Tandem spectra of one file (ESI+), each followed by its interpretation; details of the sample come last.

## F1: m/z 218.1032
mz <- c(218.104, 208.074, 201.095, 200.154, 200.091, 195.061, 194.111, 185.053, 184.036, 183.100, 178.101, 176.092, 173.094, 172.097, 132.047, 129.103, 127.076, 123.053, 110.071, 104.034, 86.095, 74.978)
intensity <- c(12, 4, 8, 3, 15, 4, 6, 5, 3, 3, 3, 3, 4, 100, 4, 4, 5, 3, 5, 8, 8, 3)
Likely formula C9H15NO5 ([M+H]+, ion C9H16NO5+). tR 133 s.
Fragment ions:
  218.104: precursor
  200.091: C9H14NO4+ (loss of H2O)
  172.097: C8H14NO3+ (loss of CH2O2)
  127.076: C7H11O2+ (loss of C2H5NO3)
  104.034: C3H6NO3+ (loss of C6H10O2)

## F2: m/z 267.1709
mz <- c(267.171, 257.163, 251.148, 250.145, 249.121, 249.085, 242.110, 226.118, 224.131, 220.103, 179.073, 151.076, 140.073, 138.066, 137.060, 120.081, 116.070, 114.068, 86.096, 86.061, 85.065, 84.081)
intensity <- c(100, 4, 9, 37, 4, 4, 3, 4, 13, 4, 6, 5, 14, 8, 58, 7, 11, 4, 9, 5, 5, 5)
Likely formula C14H22N2O3 ([M+H]+, ion C14H23N2O3+). tR 109 s.
Fragment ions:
  267.171: precursor
  250.145: C14H20NO3+ (loss of NH3)
  151.076: C9H11O2+ (loss of C5H12N2O)
  137.060: C8H9O2+ (loss of C6H14N2O)
  120.081: C8H10N+ (loss of C6H13NO3)
  116.070: C5H10NO2+ (loss of C9H13NO)
  86.096: C5H12N+ (loss of C9H11NO3)
  86.061: C4H8NO+ (loss of C10H15NO2)
  85.065: C5H9O+ (loss of C9H14N2O2)
  84.081: C5H10N+ (loss of C9H13NO3)

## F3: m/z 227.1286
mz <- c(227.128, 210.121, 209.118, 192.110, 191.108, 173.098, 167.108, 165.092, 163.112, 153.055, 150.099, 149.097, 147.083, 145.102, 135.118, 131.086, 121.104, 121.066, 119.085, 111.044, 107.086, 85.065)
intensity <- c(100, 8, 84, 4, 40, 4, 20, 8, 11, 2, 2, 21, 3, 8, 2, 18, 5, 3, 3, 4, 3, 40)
[M+H]+ of C12H18O4. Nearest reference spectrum 12-hydroxyjasmonic acid, O=C(O)CC1CCC(=O)C1CC=CCCO; the fit is partial, so an isomer is as likely. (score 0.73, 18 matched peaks). tR 147 s.
Fragment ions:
  227.128: precursor
  209.118: C12H17O3+ (loss of H2O)
  191.108: C12H15O2+ (loss of 2 H2O)
  173.098: C12H13O+ (loss of 3 H2O)
  167.108: C10H15O2+ (loss of C2H4O2)
  165.092: C10H13O2+ (loss of C2H6O2)
  163.112: C11H15O+ (loss of CH2O2 + H2O)
  149.097: C10H13O+ (loss of C2H6O3)
  145.102: C11H13+ (loss of CH6O4)
  131.086: C10H11+ (loss of C2H8O4)
  119.085: C9H11+ (loss of C3H8O4)
  111.044: C6H7O2+ (loss of C6H12O2)
  85.065: C5H9O+ (loss of C7H10O3)

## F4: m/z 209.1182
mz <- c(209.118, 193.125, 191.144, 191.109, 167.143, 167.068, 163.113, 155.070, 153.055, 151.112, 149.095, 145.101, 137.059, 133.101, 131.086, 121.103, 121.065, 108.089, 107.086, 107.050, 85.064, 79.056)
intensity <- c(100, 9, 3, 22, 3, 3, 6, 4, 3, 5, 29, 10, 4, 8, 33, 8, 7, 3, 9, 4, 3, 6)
Ion formula C12H17O3+; adduct and structure open. tR 145 s.
Fragment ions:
  209.118: precursor
  163.113: C11H15O+ (loss of CH2O2)
  155.070: C8H11O3+ (loss of C4H6)
  153.055: C8H9O3+ (loss of C4H8)
  151.112: C10H15O+ (loss of C2H2O2)
  145.101: C11H13+ (loss of CH2O2 + H2O)
  137.059: C8H9O2+ (loss of C4H8O)
  133.101: C10H13+ (loss of C2H4O3)
  131.086: C10H11+ (loss of C2H6O3)
  121.065: C8H9O+ (loss of C4H8O2)
  107.086: C8H11+ (loss of C4H6O3)
  107.050: C7H7O+ (loss of C5H10O2)
  85.064: C5H9O+ (loss of C7H8O2)

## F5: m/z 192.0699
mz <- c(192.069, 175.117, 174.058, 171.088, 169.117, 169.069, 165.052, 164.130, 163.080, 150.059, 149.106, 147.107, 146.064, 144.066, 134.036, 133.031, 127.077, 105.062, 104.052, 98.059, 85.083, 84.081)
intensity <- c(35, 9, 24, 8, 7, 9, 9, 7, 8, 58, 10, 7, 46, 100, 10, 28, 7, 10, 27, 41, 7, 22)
Formula C7H13NO3S, ion [M+H]+. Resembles N-acetyl-dl-methionine (CSCCC(N=C(C)O)C(=O)O) but not peak for peak; possibly an isomer. The spectrum does not separate it from CCCC(=O)NC(CS)C(=O)O. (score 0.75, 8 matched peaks). tR 111 s.
Fragment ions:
  192.069: precursor
  174.058: C7H12NO2S+ (loss of H2O)
  150.059: C5H12NO2S+ (loss of C2H2O)
  146.064: C6H12NOS+ (loss of CH2O2)
  144.066: C6H10NO3+ (loss of CH4S)
  104.052: C4H10NS+ (loss of C3H4O3)
  98.059: C5H8NO+ (loss of C2H6O2S)

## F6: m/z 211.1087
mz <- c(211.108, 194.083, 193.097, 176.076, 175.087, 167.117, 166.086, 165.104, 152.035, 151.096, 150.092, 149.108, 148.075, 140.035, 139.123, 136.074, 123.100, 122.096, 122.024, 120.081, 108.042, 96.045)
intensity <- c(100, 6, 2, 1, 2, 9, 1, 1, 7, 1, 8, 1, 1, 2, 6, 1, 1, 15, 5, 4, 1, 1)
Ion formula C10H15N2O3+; adduct and structure open. tR 116 s.
Fragment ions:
  211.108: precursor
  194.083: C10H12NO3+ (loss of NH3)
  193.097: C10H13N2O2+ (loss of H2O)
  175.087: C10H11N2O+ (loss of 2 H2O)
  167.117: C9H15N2O+ (loss of CO2)
  166.086: C9H12NO2+ (loss of CH3NO)
  152.035: C7H6NO3+ (loss of C3H9N)
  150.092: C9H12NO+ (loss of CH3NO2)
  149.108: C9H13N2+ (loss of CH2O3)
  140.035: C6H6NO3+ (loss of C4H9N)
  139.123: C8H15N2+ (loss of C2O3)
  122.096: C8H12N+ (loss of C2H3NO3)
  122.024: C6H4NO2+ (loss of C4H11NO)
  120.081: C8H10N+ (loss of C2H5NO3)
  96.045: C5H6NO+ (loss of C5H9NO2)

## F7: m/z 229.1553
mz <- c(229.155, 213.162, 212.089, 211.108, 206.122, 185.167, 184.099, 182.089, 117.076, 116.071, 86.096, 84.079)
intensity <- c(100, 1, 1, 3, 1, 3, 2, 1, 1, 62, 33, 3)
Likely formula C11H20N2O3 ([M+H]+, ion C11H21N2O3+). tR 105 s.
Fragment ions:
  229.155: precursor
  116.071: C5H10NO2+ (loss of C6H11NO)
  86.096: C5H12N+ (loss of C6H9NO3)
Structure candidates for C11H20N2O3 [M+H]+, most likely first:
  H-Ile-Pro-OH, CCC(C)C(N)C(=O)N1CCCC1C(=O)O 0.18
  Leucylproline, CC(C)CC(N)C(=O)N1CCCC1C(=O)O 0.14
  something else 0.68

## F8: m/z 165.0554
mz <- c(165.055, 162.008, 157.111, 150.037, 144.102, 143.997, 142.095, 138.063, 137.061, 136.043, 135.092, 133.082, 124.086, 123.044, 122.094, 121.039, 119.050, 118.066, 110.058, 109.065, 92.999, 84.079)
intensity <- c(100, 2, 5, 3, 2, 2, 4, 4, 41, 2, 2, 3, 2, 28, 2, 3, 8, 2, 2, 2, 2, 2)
Ion formula C9H9O3+; adduct and structure open. tR 114 s.
Fragment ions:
  165.055: precursor
  137.061: C8H9O2+ (loss of CO)
  123.044: C7H7O2+ (loss of C2H2O)
  119.050: C8H7O+ (loss of CH2O2)
  109.065: C7H9O+ (loss of C2O2)

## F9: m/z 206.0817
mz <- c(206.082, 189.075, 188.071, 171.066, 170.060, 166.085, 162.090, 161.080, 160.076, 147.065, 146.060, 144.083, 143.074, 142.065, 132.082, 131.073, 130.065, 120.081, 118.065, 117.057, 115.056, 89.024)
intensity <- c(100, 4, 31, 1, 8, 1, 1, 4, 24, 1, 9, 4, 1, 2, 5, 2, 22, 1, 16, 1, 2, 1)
[M+H]+ of Indolelactic acid (C11H11NO3); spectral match. O=C(O)C(O)Cc1c[nH]c2ccccc12. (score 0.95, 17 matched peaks). tR 162 s.
Fragment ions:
  206.082: precursor
  188.071: C11H10NO2+ (loss of H2O)
  170.060: C11H8NO+ (loss of 2 H2O)
  160.076: C10H10NO+ (loss of CH2O2)
  146.060: C9H8NO+ (loss of C2H4O2)
  142.065: C10H8N+ (loss of CH2O2 + H2O)
  132.082: C9H10N+ (loss of C2H2O3)
  130.065: C9H8N+ indolylmethyl (quinolinium)
  118.065: C8H8N+ (loss of C3H4O3)

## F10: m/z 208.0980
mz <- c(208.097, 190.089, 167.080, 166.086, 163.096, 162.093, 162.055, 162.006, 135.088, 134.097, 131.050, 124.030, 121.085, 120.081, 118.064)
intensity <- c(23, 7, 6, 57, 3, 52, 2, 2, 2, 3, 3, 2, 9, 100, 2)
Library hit: N-acetylphenylalanine; C11H13NO3; [M+H]+; CC(=O)NC(Cc1ccccc1)C(=O)O. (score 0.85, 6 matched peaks). tR 157 s.
Fragment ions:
  208.097: precursor
  166.086: C9H12NO2+ (loss of C2H2O)
  162.093: C10H12NO+ (loss of CH2O2)
  131.050: C9H7O+ (loss of C2H7NO2)
  120.081: C8H10N+ phenylalanine immonium

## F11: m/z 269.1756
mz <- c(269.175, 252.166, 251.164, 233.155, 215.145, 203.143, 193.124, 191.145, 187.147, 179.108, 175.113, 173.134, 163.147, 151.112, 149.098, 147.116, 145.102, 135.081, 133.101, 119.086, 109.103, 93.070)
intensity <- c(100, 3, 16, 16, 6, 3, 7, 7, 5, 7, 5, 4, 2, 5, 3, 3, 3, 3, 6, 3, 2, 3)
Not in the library, but it fragments like 14-Hydroxy-Parthenolide (C=C1C(=O)OC2C1CCC(CO)=CCCC1(C)OC21) offset by +4.0313 = +H4. Formula C15H24O4, [M+H]+. The link is tentative. tR 139 s.
Fragment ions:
  269.175: precursor
  251.164: C15H23O3+ (loss of H2O)
  233.155: C15H21O2+ (loss of 2 H2O)
  203.143: C14H19O+ (loss of CH6O3)
  193.124: C12H17O2+ (loss of C3H8O2)
  187.147: C14H19+ (loss of CH6O4)
  175.113: C12H15O+ (loss of C3H10O3)
  173.134: C13H17+ (loss of C2H8O4)
  151.112: C10H15O+ (loss of C5H10O3)
  145.102: C11H13+ (loss of C4H12O4)
  135.081: C9H11O+ (loss of C6H14O3)
  133.101: C10H13+ (loss of C5H12O4)
  119.086: C9H11+ (loss of C6H14O4)
  93.070: C7H9+ (loss of C8H16O4)

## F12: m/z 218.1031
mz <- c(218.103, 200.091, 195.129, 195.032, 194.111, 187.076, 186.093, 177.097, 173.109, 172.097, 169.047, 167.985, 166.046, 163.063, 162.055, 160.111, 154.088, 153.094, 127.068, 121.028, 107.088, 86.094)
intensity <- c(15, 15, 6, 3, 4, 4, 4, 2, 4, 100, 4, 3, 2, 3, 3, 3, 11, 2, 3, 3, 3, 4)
Likely formula C9H15NO5 ([M+H]+, ion C9H16NO5+). tR 134 s.
Fragment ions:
  218.103: precursor
  200.091: C9H14NO4+ (loss of H2O)
  172.097: C8H14NO3+ (loss of CH2O2)

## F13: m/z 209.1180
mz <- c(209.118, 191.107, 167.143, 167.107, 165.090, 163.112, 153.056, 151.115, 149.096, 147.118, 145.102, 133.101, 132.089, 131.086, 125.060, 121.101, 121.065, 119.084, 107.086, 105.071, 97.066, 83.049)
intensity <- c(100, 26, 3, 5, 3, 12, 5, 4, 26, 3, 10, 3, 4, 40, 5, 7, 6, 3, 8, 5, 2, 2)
Ion formula C12H17O3+; adduct and structure open. tR 146 s.
Fragment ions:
  209.118: precursor
  191.107: C12H15O2+ (loss of H2O)
  167.107: C10H15O2+ (loss of C2H2O)
  165.090: C10H13O2+ (loss of C2H4O)
  163.112: C11H15O+ (loss of CH2O2)
  153.056: C8H9O3+ (loss of C4H8)
  149.096: C10H13O+ (loss of C2H4O2)
  147.118: C11H15+ (loss of CH2O3)
  145.102: C11H13+ (loss of CH2O2 + H2O)
  133.101: C10H13+ (loss of C2H4O3)
  131.086: C10H11+ (loss of C2H6O3)
  125.060: C7H9O2+ (loss of C5H8O)
  121.101: C9H13+ (loss of C3H4O3)
  121.065: C8H9O+ (loss of C4H8O2)
  107.086: C8H11+ (loss of C4H6O3)
  105.071: C8H9+ (loss of C4H8O3)
  97.066: C6H9O+ (loss of C6H8O2)
  83.049: C5H7O+ (loss of C7H10O2)

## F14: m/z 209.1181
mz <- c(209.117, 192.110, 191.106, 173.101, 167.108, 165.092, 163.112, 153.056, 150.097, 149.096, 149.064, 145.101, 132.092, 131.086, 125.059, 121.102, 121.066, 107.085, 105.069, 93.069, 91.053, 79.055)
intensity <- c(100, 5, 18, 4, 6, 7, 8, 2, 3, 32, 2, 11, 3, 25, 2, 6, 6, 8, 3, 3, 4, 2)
Ion formula C12H17O3+; adduct and structure open. tR 147 s.
Fragment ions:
  209.117: precursor
  191.106: C12H15O2+ (loss of H2O)
  167.108: C10H15O2+ (loss of C2H2O)
  165.092: C10H13O2+ (loss of C2H4O)
  163.112: C11H15O+ (loss of CH2O2)
  153.056: C8H9O3+ (loss of C4H8)
  149.096: C10H13O+ (loss of C2H4O2)
  145.101: C11H13+ (loss of CH2O2 + H2O)
  131.086: C10H11+ (loss of C2H6O3)
  121.102: C9H13+ (loss of C3H4O3)
  121.066: C8H9O+ (loss of C4H8O2)
  107.085: C8H11+ (loss of C4H6O3)
  105.069: C8H9+ (loss of C4H8O3)
  91.053: C7H7+ (loss of C5H10O3)
  79.055: C6H7+ (loss of C6H10O3)

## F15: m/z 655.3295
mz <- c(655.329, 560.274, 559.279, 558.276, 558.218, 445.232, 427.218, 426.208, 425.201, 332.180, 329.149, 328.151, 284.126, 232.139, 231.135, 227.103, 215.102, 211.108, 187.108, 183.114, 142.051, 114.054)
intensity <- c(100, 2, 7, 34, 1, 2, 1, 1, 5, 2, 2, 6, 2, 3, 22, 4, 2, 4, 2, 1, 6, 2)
Likely formula C29H46N6O11 ([M+H]+, ion C29H47N6O11+). tR 106 s.
Fragment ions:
  655.329: precursor
  560.274: C27H38N5O8+ (loss of C2H9NO3)
  558.276: C24H40N5O10+ (loss of C5H7NO)
  328.151: C14H22N3O6+
  284.126: C12H18N3O5+
  227.103: C10H15N2O4+
  211.108: C10H15N2O3+
  187.108: C8H15N2O3+
  142.051: C6H8NO3+
Structure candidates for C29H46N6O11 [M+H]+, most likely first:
  CC(C)C(NC(=O)C1CC(O)CN1C(=O)C(NC(=O)C1CC(O)CN1C(=O)C1CC(O)CN1C(=O)C1CCCN1)C(C)O)C(=O)O (in silico) 0.16
  something else 0.84

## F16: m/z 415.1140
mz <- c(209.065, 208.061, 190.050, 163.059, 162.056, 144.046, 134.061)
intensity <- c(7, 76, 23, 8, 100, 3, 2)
Ion formula C20H19N2O8+; adduct and structure open. tR 123 s.
Fragment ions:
  208.061: C10H10NO4+
  190.050: C10H8NO3+
  162.056: C9H8NO2+

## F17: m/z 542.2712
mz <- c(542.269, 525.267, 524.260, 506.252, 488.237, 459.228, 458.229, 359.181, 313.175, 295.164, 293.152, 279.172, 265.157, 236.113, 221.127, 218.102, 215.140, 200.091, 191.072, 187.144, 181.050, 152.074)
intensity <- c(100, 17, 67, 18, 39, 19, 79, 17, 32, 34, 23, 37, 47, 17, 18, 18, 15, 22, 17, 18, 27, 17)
Level 4: C27H33F2N7O3 | [M+H]+. tR 157 s.
Fragment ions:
  542.269: precursor
  525.267: C27H33F2N7O2+•
  524.260: C27H32F2N7O2+ (loss of H2O)
  506.252: C27H30F2N7O+ (loss of 2 H2O)
  488.237: C27H28F2N7+ (loss of 3 H2O)
  459.228: C26H29N5O3+•
  313.175: C16H23F2N2O2+
  236.113: C13H14F2N2+•
  221.127: C10H15N5O+•
  215.140: C10H19N2O3+
  191.072: C9H8FN4+
  187.144: C9H19N2O2+

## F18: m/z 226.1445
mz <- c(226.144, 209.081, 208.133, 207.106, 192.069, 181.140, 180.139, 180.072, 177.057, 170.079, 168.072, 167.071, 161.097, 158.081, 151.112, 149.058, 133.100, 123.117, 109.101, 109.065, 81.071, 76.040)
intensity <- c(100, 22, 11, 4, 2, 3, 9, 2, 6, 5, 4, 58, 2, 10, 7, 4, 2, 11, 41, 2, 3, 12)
Ion formula C12H20NO3+; adduct and structure open. Class: Carboxylic acids and derivatives. tR 159 s.
Fragment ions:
  226.144: precursor
  208.133: C12H18NO2+ (loss of H2O)
  180.139: C11H18NO+ (loss of CH2O2)
  167.071: C9H11O3+ (loss of C3H9N)
  158.081: C7H12NO3+ (loss of C5H8)
  151.112: C10H15O+ (loss of C2H5NO2)
  123.117: C9H15+ (loss of C3H5NO3)
  109.101: C8H13+ (loss of C4H7NO3)
  81.071: C6H9+ (loss of C6H11NO3)
  76.040: C2H6NO2+ (loss of C10H14O)

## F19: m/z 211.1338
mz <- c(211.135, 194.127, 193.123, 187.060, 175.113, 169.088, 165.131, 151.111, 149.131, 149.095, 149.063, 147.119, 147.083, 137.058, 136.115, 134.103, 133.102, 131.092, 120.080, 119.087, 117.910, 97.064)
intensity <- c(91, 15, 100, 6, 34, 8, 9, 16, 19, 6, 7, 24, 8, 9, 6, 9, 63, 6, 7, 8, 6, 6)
Ion formula C12H19O3+; adduct and structure open. tR 156 s.
Fragment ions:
  211.135: precursor
  193.123: C12H17O2+ (loss of H2O)
  175.113: C12H15O+ (loss of 2 H2O)
  151.111: C10H15O+ (loss of C2H4O2)
  133.102: C10H13+ (loss of C2H6O3)
  97.064: C6H9O+ (loss of C6H10O2)

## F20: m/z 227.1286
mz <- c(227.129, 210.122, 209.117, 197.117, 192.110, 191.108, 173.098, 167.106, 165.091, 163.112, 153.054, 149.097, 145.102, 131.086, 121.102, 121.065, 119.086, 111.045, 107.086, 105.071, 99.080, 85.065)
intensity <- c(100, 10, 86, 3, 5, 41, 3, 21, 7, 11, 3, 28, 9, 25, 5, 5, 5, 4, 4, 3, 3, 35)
C12H18O4, [M+H]+: 12-hydroxyjasmonic acid or an isomer (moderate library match). O=C(O)CC1CCC(=O)C1CC=CCCO. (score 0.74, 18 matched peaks). tR 148 s.
Fragment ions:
  227.129: precursor
  209.117: C12H17O3+ (loss of H2O)
  191.108: C12H15O2+ (loss of 2 H2O)
  167.106: C10H15O2+ (loss of C2H4O2)
  165.091: C10H13O2+ (loss of C2H6O2)
  163.112: C11H15O+ (loss of CH2O2 + H2O)
  149.097: C10H13O+ (loss of C2H6O3)
  145.102: C11H13+ (loss of CH6O4)
  131.086: C10H11+ (loss of C2H8O4)
  119.086: C9H11+ (loss of C3H8O4)
  111.045: C6H7O2+ (loss of C6H12O2)
  105.071: C8H9+ (loss of C4H10O4)
  85.065: C5H9O+ (loss of C7H10O3)

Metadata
Source: Mus musculus
MS platform: maXis
Preparation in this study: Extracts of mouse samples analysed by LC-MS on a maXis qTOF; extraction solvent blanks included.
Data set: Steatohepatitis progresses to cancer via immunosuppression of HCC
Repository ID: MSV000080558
